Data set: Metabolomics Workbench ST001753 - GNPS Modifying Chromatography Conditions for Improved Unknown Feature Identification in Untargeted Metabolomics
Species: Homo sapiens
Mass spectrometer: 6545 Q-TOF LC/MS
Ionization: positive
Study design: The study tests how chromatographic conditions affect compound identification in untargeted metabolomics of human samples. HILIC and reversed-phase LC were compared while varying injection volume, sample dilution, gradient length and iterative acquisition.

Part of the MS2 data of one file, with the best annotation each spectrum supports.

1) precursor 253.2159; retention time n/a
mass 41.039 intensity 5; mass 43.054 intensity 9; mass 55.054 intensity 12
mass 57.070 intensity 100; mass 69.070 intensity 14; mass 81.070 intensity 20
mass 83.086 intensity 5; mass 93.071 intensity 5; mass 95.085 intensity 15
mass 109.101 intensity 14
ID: Ion formula C16H29O2+; adduct and structure open. Class: Fatty Acyls. Confidence 1.00.
Peak formulas, by exact mass: m/z 41.039 C3H5+; m/z 43.054 C3H7+; m/z 55.054 C4H7+ (C12H22O2 lost); m/z 57.070 C4H9+ (C12H20O2 lost); m/z 69.070 C5H9+ (C11H20O2 lost); m/z 81.070 C6H9+ (C10H20O2 lost); m/z 83.086 C6H11+ (C10H18O2 lost); m/z 93.071 C7H9+ (C9H20O2 lost); m/z 95.085 C7H11+ (C9H18O2 lost); m/z 109.101 C8H13+ (C8H16O2 lost)

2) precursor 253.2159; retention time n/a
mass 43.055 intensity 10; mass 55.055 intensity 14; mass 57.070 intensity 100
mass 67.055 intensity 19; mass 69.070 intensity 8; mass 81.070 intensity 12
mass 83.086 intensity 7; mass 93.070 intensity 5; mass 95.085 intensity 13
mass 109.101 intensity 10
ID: Ion formula C16H29O2+; adduct and structure open. Confidence 1.00.
Possible structures for C16H30O3 [M+H-H2O]+ (probability): 9-Oxohexadecanoic acid, CCCCCCCC(=O)CCCCCCCC(=O)O: 11%; none of these: 89%
Peak formulas, by exact mass: m/z 43.055 C3H7+; m/z 55.055 C4H7+ (C12H22O2 lost); m/z 57.070 C4H9+ (C12H20O2 lost); m/z 67.055 C5H7+ (C11H22O2 lost); m/z 69.070 C5H9+ (C11H20O2 lost); m/z 81.070 C6H9+ (C10H20O2 lost); m/z 83.086 C6H11+ (C10H18O2 lost); m/z 93.070 C7H9+ (C9H20O2 lost); m/z 95.085 C7H11+ (C9H18O2 lost); m/z 109.101 C8H13+ (C8H16O2 lost)

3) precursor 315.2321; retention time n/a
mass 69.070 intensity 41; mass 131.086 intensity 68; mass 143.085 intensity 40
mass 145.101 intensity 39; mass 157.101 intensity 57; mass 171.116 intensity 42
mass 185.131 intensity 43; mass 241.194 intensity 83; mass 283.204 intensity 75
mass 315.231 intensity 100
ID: Ion formula C21H31O2+; adduct and structure open. Confidence 1.00.
Peak formulas, by exact mass: m/z 69.070 C5H9+; m/z 131.086 C10H11+ (C11H20O2 lost); m/z 143.085 C11H11+ (C10H20O2 lost); m/z 145.101 C11H13+ (C10H18O2 lost); m/z 157.101 C12H13+ (C9H18O2 lost); m/z 171.116 C13H15+ (C8H16O2 lost); m/z 241.194 C18H25+ (C3H6O2 lost); m/z 283.204 C20H27O+ (CH4O lost); m/z 315.231 C21H31O2+ precursor

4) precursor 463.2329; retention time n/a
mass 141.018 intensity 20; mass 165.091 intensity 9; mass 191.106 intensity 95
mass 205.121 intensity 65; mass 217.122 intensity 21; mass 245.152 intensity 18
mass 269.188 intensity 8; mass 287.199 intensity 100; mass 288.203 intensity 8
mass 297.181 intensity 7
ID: Ion formula C25H35O8+; adduct and structure open. Confidence 0.98.
Peak formulas, by exact mass: m/z 141.018 C6H5O4+; m/z 165.091 C10H13O2+; m/z 191.106 C12H15O2+; m/z 205.121 C13H17O2+; m/z 217.122 C14H17O2+; m/z 287.199 C19H27O2+ (C6H8O6 lost)

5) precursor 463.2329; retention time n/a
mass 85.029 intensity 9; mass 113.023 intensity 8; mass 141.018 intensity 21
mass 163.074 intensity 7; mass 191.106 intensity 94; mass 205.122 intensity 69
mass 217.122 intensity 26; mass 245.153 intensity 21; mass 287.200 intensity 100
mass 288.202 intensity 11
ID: Ion formula C25H35O8+; adduct and structure open. Confidence 0.98.
Peak formulas, by exact mass: m/z 85.029 C4H5O2+; m/z 113.023 C5H5O3+; m/z 141.018 C6H5O4+; m/z 163.074 C10H11O2+; m/z 191.106 C12H15O2+; m/z 205.122 C13H17O2+; m/z 217.122 C14H17O2+; m/z 245.153 C16H21O2+; m/z 287.200 C19H27O2+ (C6H8O6 lost)

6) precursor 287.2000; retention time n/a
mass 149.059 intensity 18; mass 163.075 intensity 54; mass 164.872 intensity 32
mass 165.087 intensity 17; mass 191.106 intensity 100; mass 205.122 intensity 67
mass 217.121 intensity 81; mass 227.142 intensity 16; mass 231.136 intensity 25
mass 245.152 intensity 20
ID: Ion formula C19H27O2+; adduct and structure open. Class: Prenol lipids. Confidence 0.99.
Peak formulas, by exact mass: m/z 149.059 C9H9O2+ (C10H18 lost); m/z 163.075 C10H11O2+ (C9H16 lost); m/z 191.106 C12H15O2+ (C7H12 lost); m/z 205.122 C13H17O2+ (C6H10 lost); m/z 227.142 C16H19O+ (C3H8O lost)

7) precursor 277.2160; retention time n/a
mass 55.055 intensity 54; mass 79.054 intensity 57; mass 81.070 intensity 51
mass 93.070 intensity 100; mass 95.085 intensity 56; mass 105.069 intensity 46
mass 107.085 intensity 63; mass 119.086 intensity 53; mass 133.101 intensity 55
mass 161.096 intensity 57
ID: Ion formula C18H29O2+; adduct and structure open. Class: Fatty Acyls. Confidence 1.00.
Peak formulas, by exact mass: m/z 55.055 C4H7+; m/z 79.054 C6H7+ (C12H22O2 lost); m/z 81.070 C6H9+ (C12H20O2 lost); m/z 93.070 C7H9+ (C11H20O2 lost); m/z 95.085 C7H11+ (C11H18O2 lost); m/z 105.069 C8H9+ (C10H20O2 lost); m/z 107.085 C8H11+ (C10H18O2 lost); m/z 119.086 C9H11+ (C9H18O2 lost); m/z 133.101 C10H13+ (C8H16O2 lost); m/z 161.096 C11H13O+ (C7H16O lost)

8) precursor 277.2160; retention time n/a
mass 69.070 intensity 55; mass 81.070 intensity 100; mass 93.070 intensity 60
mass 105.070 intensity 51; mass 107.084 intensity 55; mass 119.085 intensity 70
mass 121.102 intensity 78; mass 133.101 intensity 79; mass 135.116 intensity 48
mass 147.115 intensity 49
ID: Ion formula C18H29O2+; adduct and structure open. Confidence 1.00.
Peak formulas, by exact mass: m/z 69.070 C5H9+; m/z 81.070 C6H9+ (C12H20O2 lost); m/z 93.070 C7H9+ (C11H20O2 lost); m/z 105.070 C8H9+ (C10H20O2 lost); m/z 119.085 C9H11+ (C9H18O2 lost); m/z 133.101 C10H13+ (C8H16O2 lost); m/z 135.116 C10H15+ (C8H14O2 lost); m/z 147.115 C11H15+ (C7H14O2 lost)

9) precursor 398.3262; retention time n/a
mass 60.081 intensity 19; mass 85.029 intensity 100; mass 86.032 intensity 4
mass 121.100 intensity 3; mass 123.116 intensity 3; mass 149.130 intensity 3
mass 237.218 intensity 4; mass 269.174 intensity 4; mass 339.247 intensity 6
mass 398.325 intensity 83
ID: Ion formula C23H44NO4+; adduct and structure open. Class: Fatty Acyls. Confidence 1.00.
Peak formulas, by exact mass: m/z 60.081 C3H10N+; m/z 85.029 C4H5O2+; m/z 398.325 C23H44NO4+ precursor

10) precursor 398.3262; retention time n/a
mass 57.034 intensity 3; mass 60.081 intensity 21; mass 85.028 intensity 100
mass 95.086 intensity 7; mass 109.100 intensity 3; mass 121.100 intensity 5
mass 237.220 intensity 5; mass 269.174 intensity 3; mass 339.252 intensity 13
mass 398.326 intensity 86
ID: acylcarnitine; CAR 16:1; C23H43NO4; [M+H]+. Double-bond position and branching are not determined.
Peak formulas, by exact mass: m/z 60.081 C3H10N+; m/z 85.028 C4H5O2+; m/z 121.100 C9H13+; m/z 237.220 C16H29O+ (C7H15NO3 lost); m/z 339.252 C20H35O4+ (C3H9N lost); m/z 398.326 C23H44NO4+ precursor

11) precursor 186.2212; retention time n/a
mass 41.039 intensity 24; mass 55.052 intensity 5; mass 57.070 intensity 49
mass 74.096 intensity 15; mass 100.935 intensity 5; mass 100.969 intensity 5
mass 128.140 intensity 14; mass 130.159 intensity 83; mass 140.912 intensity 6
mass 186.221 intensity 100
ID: Ion formula C12H28N+; adduct and structure open. Class: Organonitrogen compounds. Confidence 1.00.
Peak formulas, by exact mass: m/z 41.039 C3H5+ (C9H23N lost); m/z 57.070 C4H9+ (C8H19N lost); m/z 74.096 C4H12N+ (C8H16 lost); m/z 130.159 C8H20N+ (C4H8 lost); m/z 186.221 C12H28N+ precursor

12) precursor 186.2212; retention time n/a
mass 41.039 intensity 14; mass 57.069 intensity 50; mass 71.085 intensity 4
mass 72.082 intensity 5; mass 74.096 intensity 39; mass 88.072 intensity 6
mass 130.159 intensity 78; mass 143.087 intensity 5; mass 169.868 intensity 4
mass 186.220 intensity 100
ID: Ion formula C12H28N+; adduct and structure open. Class: Organonitrogen compounds. Confidence 1.00.
Peak formulas, by exact mass: m/z 41.039 C3H5+ (C9H23N lost); m/z 57.069 C4H9+ (C8H19N lost); m/z 71.085 C5H11+ (C7H17N lost); m/z 74.096 C4H12N+ (C8H16 lost); m/z 130.159 C8H20N+ (C4H8 lost); m/z 186.220 C12H28N+ precursor
